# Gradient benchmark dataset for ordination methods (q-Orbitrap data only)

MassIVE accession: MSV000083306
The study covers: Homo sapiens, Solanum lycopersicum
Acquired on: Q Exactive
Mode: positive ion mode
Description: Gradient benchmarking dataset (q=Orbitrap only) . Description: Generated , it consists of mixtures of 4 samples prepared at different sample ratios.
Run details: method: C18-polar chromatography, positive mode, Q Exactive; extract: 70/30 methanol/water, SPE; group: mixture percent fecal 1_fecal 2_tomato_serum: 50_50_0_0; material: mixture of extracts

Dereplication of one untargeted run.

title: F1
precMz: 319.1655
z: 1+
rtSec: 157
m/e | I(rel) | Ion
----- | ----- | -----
148.076 | 100 | C9H10NO+
166.086 | 85 | C9H12NO2+
188.071 | 9 | C11H10NO2+
194.081 | 39 | C10H12NO3+
214.086 | 9 | C13H12NO2+
228.102 | 9 | C14H14NO2+
256.097 | 24 | C15H14NO3+
273.160 | 25 | C16H21N2O2+
301.154 | 15 | C17H21N2O3+
302.102 | 16 | 
END
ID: Ion C17H23N2O4+, likely [M+H]+ of C17H22N2O4; structure open. Confidence 0.92.

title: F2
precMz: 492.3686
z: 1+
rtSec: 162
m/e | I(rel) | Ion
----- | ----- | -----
81.034 | 3 | 
87.044 | 4 | 
89.060 | 14 | 
100.076 | 5 | C5H10NO+
128.071 | 28 | C6H10NO2+
133.086 | 8 | 
147.117 | 2 | 
161.133 | 2 | 
299.236 | 2 | 
474.358 | 100 | C29H48NO4+
END
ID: Ion C29H50NO5+, likely [M+H]+ of C29H49NO5; structure open. Confidence 0.86.

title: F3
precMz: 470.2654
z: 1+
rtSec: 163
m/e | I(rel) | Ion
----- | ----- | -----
83.086 | 17 | C6H11+
124.076 | 8 | C7H10NO+
126.092 | 11 | C7H12NO+
152.071 | 9 | C8H10NO2+
166.086 | 26 | C9H12NO2+
178.086 | 9 | C10H12NO2+
180.102 | 11 | C10H14NO2+
285.160 | 12 | C17H21N2O2+
345.181 | 87 | C19H25N2O4+
470.265 | 100 | precursor
END
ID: The ion is C26H36N3O5+. May be an in-source fragment. Confidence 0.91.

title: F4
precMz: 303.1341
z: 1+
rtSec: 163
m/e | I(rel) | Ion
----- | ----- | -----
173.071 | 4 | 
180.102 | 6 | C10H14NO2+
212.108 | 5 | C14H14NO+
228.089 | 6 | 
229.134 | 33 | C14H17N2O+
243.113 | 14 | C14H15N2O2+
257.129 | 100 | C15H17N2O2+
259.144 | 4 | 
285.123 | 40 | C16H17N2O3+
303.134 | 19 | precursor
END
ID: The ion is C16H19N2O4+. Confidence 1.00.

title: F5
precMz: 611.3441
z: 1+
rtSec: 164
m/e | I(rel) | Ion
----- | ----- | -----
180.102 | 12 | C10H14NO2+
211.123 | 11 | C14H15N2+
245.128 | 14 | C14H17N2O2+
285.160 | 30 | C17H21N2O2+
301.155 | 32 | C17H21N2O3+
343.165 | 34 | C19H23N2O4+
344.173 | 90 | C19H24N2O4+•
468.249 | 91 | C26H34N3O5+
593.333 | 100 | C33H45N4O6+
611.344 | 12 | precursor
END
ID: Ion C33H47N4O7+, likely [M+H]+ of C33H46N4O7; structure open. Likely class: Tetrapyrroles and derivatives. Confidence 0.94.

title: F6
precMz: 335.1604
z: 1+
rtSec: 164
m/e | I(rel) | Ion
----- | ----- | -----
210.113 | 12 | C11H16NO3+
212.107 | 5 | C14H14NO+
214.124 | 4 | 
229.134 | 25 | C14H17N2O+
242.105 | 3 | 
243.113 | 7 | C14H15N2O2+
257.129 | 100 | C15H17N2O2+
259.144 | 6 | C15H19N2O2+
285.124 | 29 | C16H17N2O3+
303.134 | 52 | C16H19N2O4+
END
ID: Ion C17H23N2O5+, likely [M+H]+ of C17H22N2O5; structure open. Confidence 0.98.

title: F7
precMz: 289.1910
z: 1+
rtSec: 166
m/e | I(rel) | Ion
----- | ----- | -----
84.960 | 2 | 
151.039 | 5 | 
159.092 | 2 | 
160.100 | 12 | C10H12N2+•
173.107 | 4 | C11H13N2+
237.908 | 3 | 
243.186 | 13 | C16H23N2+
271.097 | 2 | 
271.181 | 63 | C17H23N2O+
289.191 | 100 | precursor
END
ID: Ion C17H25N2O2+, likely [M+H]+ of C17H24N2O2; structure open. Confidence 0.97.
Ranked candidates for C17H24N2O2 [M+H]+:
- Cc1cc2nc(CCCCCCCC(=O)O)[nH]c2cc1C (in silico) 0.12
- none of these 0.88

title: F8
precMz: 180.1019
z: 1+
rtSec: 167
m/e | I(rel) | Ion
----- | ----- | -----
107.073 | 2 | 
110.096 | 5 | C7H12N+
120.081 | 25 | C8H10N+
121.089 | 20 | 
134.096 | 4 | C9H12N+
135.105 | 1 | 
136.112 | 4 | C9H14N+
138.091 | 19 | C8H12NO+
162.091 | 9 | C10H12NO+
180.102 | 100 | precursor
END
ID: The ion is C10H14NO2+. May be an in-source fragment. Confidence 1.00.

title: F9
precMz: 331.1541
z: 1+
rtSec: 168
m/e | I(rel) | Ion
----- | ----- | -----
91.054 | 29 | C7H7+
137.060 | 68 | C8H9O2+
151.075 | 100 | C9H11O2+
163.077 | 29 | 
189.091 | 30 | C12H13O2+
202.217 | 24 | 
227.106 | 40 | C15H15O2+
253.123 | 23 | C17H17O2+
255.101 | 34 | 
287.127 | 39 | 
END
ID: Ion C19H23O5+, likely [M+H]+ of C19H22O5; structure open. Confidence 0.90.

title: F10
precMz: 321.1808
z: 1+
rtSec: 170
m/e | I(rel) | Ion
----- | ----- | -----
83.086 | 30 | C6H11+
108.081 | 100 | C7H10N+
126.091 | 43 | C7H12NO+
136.076 | 40 | C8H10NO+
150.091 | 98 | C9H12NO+
168.102 | 93 | C9H14NO2+
178.086 | 54 | C10H12NO2+
196.097 | 25 | C10H14NO3+
275.176 | 38 | C16H23N2O2+
303.170 | 32 | C17H23N2O3+
END
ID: Ion C17H25N2O4+, likely [M+H]+ of C17H24N2O4; structure open. Confidence 0.92.

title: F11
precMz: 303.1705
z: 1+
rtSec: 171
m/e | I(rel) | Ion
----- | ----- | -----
83.086 | 33 | C6H11+
108.081 | 39 | C7H10N+
126.091 | 46 | C7H12NO+
136.076 | 41 | C8H10NO+
150.091 | 100 | C9H12NO+
178.086 | 45 | C10H12NO2+
233.165 | 7 | C14H21N2O+
275.176 | 28 | C16H23N2O2+
285.160 | 5 | C17H21N2O2+
303.171 | 15 | precursor
END
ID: The ion is C17H23N2O3+. Confidence 0.99. May be an in-source fragment of F10.

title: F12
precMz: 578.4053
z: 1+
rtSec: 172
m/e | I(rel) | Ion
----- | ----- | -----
70.065 | 5 | C4H8N+
85.028 | 5 | C4H5O2+
89.060 | 4 | 
97.028 | 4 | C5H5O2+
126.128 | 4 | C8H16N+
147.117 | 7 | C11H15+
161.133 | 12 | C12H17+
255.211 | 12 | C19H27+
560.393 | 8 | 
578.406 | 100 | precursor
END
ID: Ion C33H56NO7+, likely [M+H]+ of C33H55NO7; structure open. Likely class: Steroids and steroid derivatives. Confidence 0.97.
Ranked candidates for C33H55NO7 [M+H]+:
- CC1CCC2(NC1)OC1CC3C4CCC5CC(OC6OC(CO)C(O)C(O)C6O)CCC5(C)C4CCC3(C)C1C2C 0.46
- none of these 0.54

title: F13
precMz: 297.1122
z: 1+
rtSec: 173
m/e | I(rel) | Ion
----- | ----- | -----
105.070 | 11 | C8H9+
107.049 | 5 | C7H7O+
123.044 | 4 | C7H7O2+
133.065 | 100 | C9H9O+
145.065 | 2 | C10H9O+
149.060 | 11 | C9H9O2+
165.055 | 10 | C9H9O3+
261.090 | 2 | C18H13O2+
279.102 | 10 | C18H15O3+
297.112 | 28 | precursor
END
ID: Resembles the [M+H-H2O]+ spectrum of Enterolactone (O=C1OCC(Cc2cccc(O)c2)C1Cc1cccc(O)c1, m/z 281.1172); the precursor differs by +O. Ion formula C18H17O4+. Suggests an extra oxygen (hydroxylated or oxidized form).

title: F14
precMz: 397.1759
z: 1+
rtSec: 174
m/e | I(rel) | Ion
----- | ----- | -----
107.049 | 100 | C7H7O+
130.065 | 24 | C9H8N+
147.068 | 29 | C9H9NO+•
161.096 | 23 | C11H13O+
165.091 | 63 | C10H13O2+
188.107 | 25 | C12H14NO+
189.091 | 22 | C12H13O2+
204.102 | 24 | C12H14NO2+
232.097 | 24 | C13H14NO3+
250.108 | 22 | C13H16NO4+
END
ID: Ion C22H25N2O5+, likely [M+H]+ of C22H24N2O5; structure open. Confidence 0.90.

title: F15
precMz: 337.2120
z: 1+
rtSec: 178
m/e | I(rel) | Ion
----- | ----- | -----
83.086 | 13 | C6H11+
122.097 | 20 | C8H12N+
126.091 | 12 | C7H12NO+
134.097 | 41 | C9H12N+
152.107 | 75 | C9H14NO+
182.118 | 19 | C10H16NO2+
194.118 | 100 | C11H16NO2+
212.129 | 68 | C11H18NO3+
319.202 | 12 | C18H27N2O3+
337.210 | 19 | precursor
END
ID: Level 4: C18H28N2O4 | [M+H]+.

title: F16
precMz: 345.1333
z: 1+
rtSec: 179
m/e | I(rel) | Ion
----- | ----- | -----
107.049 | 5 | C7H7O+
123.044 | 10 | C7H7O2+
135.080 | 6 | C9H11O+
137.060 | 11 | C8H9O2+
149.060 | 2 | 
163.075 | 100 | C10H11O2+
175.075 | 8 | C11H11O2+
294.089 | 3 | 
309.112 | 9 | C19H17O4+
327.123 | 15 | C19H19O5+
END
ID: The ion is C19H21O6+. Confidence 1.00.

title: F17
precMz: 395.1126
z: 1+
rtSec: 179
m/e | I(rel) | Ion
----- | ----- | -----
105.070 | 4 | C8H9+
107.049 | 4 | C7H7O+
133.065 | 8 | C9H9O+
178.086 | 3 | 
229.050 | 7 | C13H9O4+
245.044 | 34 | C13H9O5+
257.045 | 100 | C14H9O5+
269.045 | 3 | 
377.102 | 45 | C22H17O6+
395.113 | 54 | precursor
END
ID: Ion C22H19O7+, likely [M+H]+ of C22H18O7; structure open. Confidence 0.98.

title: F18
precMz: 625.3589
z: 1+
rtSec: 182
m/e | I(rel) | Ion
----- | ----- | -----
89.060 | 23 | 
133.086 | 14 | 
231.113 | 18 | C13H15N2O2+
285.160 | 24 | C17H21N2O2+
301.155 | 29 | C17H21N2O3+
329.149 | 9 | C18H21N2O4+
343.165 | 28 | C19H23N2O4+
344.173 | 68 | C19H24N2O4+•
468.249 | 71 | C26H34N3O5+
593.334 | 100 | C33H45N4O6+
END
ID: Ion C34H49N4O7+, likely [M+H]+ of C34H48N4O7; structure open. Confidence 0.94.

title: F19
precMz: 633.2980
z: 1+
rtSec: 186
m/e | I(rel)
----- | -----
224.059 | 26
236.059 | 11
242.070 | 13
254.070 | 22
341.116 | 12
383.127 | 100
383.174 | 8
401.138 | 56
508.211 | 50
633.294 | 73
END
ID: Not annotated.

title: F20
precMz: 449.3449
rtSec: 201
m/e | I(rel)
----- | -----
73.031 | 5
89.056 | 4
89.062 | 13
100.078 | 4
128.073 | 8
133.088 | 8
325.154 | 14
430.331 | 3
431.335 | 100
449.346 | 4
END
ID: No annotation.
